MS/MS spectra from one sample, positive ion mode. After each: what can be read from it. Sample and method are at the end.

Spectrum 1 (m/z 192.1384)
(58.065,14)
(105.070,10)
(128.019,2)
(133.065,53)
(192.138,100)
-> Composition C12H18NO+; not identified further. Eluted at 3.7 min.
Chance of each structure for C12H18NO [M]+: 0.30 (4-acetylphenyl)methyl-trimethylazanium, CC(=O)c1ccc(C[N+](C)(C)C)cc1; 0.70 something else
Peaks: 192.138 = precursor; 133.065 = C9H9O+ (loss of C3H9N); 105.070 = C8H9+ (loss of C4H9NO); 58.065 = C3H8N+ (loss of C9H10O)

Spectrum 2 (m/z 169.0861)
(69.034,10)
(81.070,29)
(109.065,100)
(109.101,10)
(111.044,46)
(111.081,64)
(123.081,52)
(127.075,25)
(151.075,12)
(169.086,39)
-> Composition C9H13O3+; not identified further. May be an in-source fragment. Eluted at 3.7 min.
Peaks: 169.086 = precursor; 151.075 = C9H11O2+ (loss of H2O); 127.075 = C7H11O2+ (loss of C2H2O); 123.081 = C8H11O+ (loss of CH2O2); 111.081 = C7H11O+ (loss of C2H2O2); 111.044 = C6H7O2+ (loss of C3H6O); 109.065 = C7H9O+ (loss of C2H4O2); 81.070 = C6H9+ (loss of C3H4O3); 69.034 = C4H5O+ (loss of C5H8O2)

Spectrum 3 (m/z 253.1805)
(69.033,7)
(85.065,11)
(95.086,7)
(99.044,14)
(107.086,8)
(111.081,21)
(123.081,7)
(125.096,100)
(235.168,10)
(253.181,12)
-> Composition C15H25O3+; not identified further. Eluted at 3.7 min.
Peaks: 253.181 = precursor; 125.096 = C8H13O+ (loss of C7H12O2); 123.081 = C8H11O+ (loss of C7H14O2); 111.081 = C7H11O+ (loss of C8H14O2); 107.086 = C8H11+ (loss of C7H14O3); 99.044 = C5H7O2+ (loss of C10H18O); 95.086 = C7H11+ (loss of C8H14O3); 85.065 = C5H9O+ (loss of C10H16O2); 69.033 = C4H5O+ (loss of C11H20O2)

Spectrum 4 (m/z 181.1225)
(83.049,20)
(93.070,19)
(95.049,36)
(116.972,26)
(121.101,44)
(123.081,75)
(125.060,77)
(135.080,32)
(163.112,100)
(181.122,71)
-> Composition C11H17O2+; not identified further. Eluted at 3.7 min.
Peaks: 181.122 = precursor; 163.112 = C11H15O+ (loss of H2O); 135.080 = C9H11O+ (loss of C2H6O); 125.060 = C7H9O2+ (loss of C4H8); 123.081 = C8H11O+ (loss of C3H6O); 121.101 = C9H13+ (loss of C2H4O2); 95.049 = C6H7O+ (loss of C5H10O); 93.070 = C7H9+ (loss of C4H8O2); 83.049 = C5H7O+ (loss of C6H10O)

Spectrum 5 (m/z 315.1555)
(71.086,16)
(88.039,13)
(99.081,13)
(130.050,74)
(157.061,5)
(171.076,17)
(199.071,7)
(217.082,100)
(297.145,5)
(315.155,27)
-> Composition C14H23N2O6+; not identified further. Eluted at 3.7 min.
Peaks: 315.155 = precursor; 297.145 = C14H21N2O5+ (loss of H2O); 217.082 = C8H13N2O5+ (loss of C6H10O); 199.071 = C8H11N2O4+ (loss of C6H12O2); 171.076 = C7H11N2O3+ (loss of C7H12O3); 157.061 = C6H9N2O3+ (loss of C8H14O3); 130.050 = C5H8NO3+ (loss of C9H15NO3); 99.081 = C6H11O+; 88.039 = C3H6NO2+; 71.086 = C5H11+

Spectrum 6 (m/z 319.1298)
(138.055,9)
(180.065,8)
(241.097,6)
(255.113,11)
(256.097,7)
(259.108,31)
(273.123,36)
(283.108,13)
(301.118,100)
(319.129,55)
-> C16H19N2O5+; most likely C16H18N2O5 as [M+H]+. No structure assigned. Eluted at 3.7 min.
Peaks: 319.129 = precursor; 301.118 = C16H17N2O4+ (loss of H2O); 283.108 = C16H15N2O3+ (loss of 2 H2O); 273.123 = C15H17N2O3+ (loss of CH2O2); 259.108 = C14H15N2O3+ (loss of C2H4O2); 256.097 = C15H14NO3+ (loss of CH5NO2); 255.113 = C15H15N2O2+ (loss of CH2O2 + H2O); 241.097 = C14H13N2O2+ (loss of C2H6O3); 180.065 = C9H10NO3+ (loss of C7H9NO2); 138.055 = C7H8NO2+ (loss of C9H11NO3)

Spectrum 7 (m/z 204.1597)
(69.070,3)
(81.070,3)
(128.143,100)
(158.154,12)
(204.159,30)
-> Composition C10H22NO3+; not identified further. Eluted at 3.8 min.
Peaks: 204.159 = precursor; 158.154 = C9H20NO+ (loss of CH2O2); 128.143 = C8H18N+ (loss of C2H4O3)

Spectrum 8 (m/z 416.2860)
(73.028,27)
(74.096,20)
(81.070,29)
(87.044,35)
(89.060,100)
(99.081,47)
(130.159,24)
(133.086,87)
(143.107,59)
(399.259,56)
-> Composition C18H42NO9+; not identified further. Likely class: Organooxygen compounds. Eluted at 3.8 min.
Peaks: 399.259 = C18H39O9+ (loss of NH3); 143.107 = C8H15O2+; 133.086 = C6H13O3+; 99.081 = C6H11O+; 89.060 = C4H9O2+; 87.044 = C4H7O2+; 81.070 = C6H9+; 73.028 = C3H5O2+

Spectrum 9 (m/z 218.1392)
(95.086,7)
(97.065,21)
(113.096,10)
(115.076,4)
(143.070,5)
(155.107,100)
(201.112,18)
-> Composition C10H20NO4+; not identified further. Eluted at 3.8 min.
Peaks: 201.112 = C10H17O4+ (loss of NH3); 155.107 = C9H15O2+ (loss of CH5NO2); 143.070 = C7H11O3+ (loss of C3H9NO); 113.096 = C7H13O+ (loss of C3H7NO3); 97.065 = C6H9O+ (loss of C4H11NO3); 95.086 = C7H11+ (loss of C3H9NO4)

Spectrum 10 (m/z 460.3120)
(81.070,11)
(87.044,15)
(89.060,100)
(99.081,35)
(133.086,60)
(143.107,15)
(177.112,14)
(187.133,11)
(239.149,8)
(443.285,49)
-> C20H46NO10+; most likely C20H42O10 as [M+NH4]+. No structure assigned. Eluted at 3.8 min.
Peaks: 443.285 = C20H43O10+ (loss of NH3); 239.149 = C10H23O6+; 187.133 = C10H19O3+; 177.112 = C8H17O4+; 143.107 = C8H15O2+; 133.086 = C6H13O3+; 99.081 = C6H11O+; 89.060 = C4H9O2+; 87.044 = C4H7O2+; 81.070 = C6H9+

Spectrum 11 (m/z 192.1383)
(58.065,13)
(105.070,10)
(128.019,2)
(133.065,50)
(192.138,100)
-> Composition C12H18NO+; not identified further. Eluted at 3.8 min.
Chance of each structure for C12H18NO [M]+: 0.30 (4-acetylphenyl)methyl-trimethylazanium, CC(=O)c1ccc(C[N+](C)(C)C)cc1; 0.70 something else
Peaks: 192.138 = precursor; 133.065 = C9H9O+ (loss of C3H9N); 105.070 = C8H9+ (loss of C4H9NO); 58.065 = C3H8N+ (loss of C9H10O)

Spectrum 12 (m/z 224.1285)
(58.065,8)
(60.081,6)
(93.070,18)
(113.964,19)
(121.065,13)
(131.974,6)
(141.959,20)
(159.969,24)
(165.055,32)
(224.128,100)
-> Composition C12H18NO3+; not identified further. Eluted at 3.8 min.
Peaks: 224.128 = precursor; 165.055 = C9H9O3+ (loss of C3H9N); 121.065 = C8H9O+ (loss of C4H9NO2); 93.070 = C7H9+ (loss of C5H9NO3); 60.081 = C3H10N+ (loss of C9H8O3); 58.065 = C3H8N+ (loss of C9H10O3)

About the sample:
Study organism: Cyanobacteria
Mass spectrometer: Q Exactive
Study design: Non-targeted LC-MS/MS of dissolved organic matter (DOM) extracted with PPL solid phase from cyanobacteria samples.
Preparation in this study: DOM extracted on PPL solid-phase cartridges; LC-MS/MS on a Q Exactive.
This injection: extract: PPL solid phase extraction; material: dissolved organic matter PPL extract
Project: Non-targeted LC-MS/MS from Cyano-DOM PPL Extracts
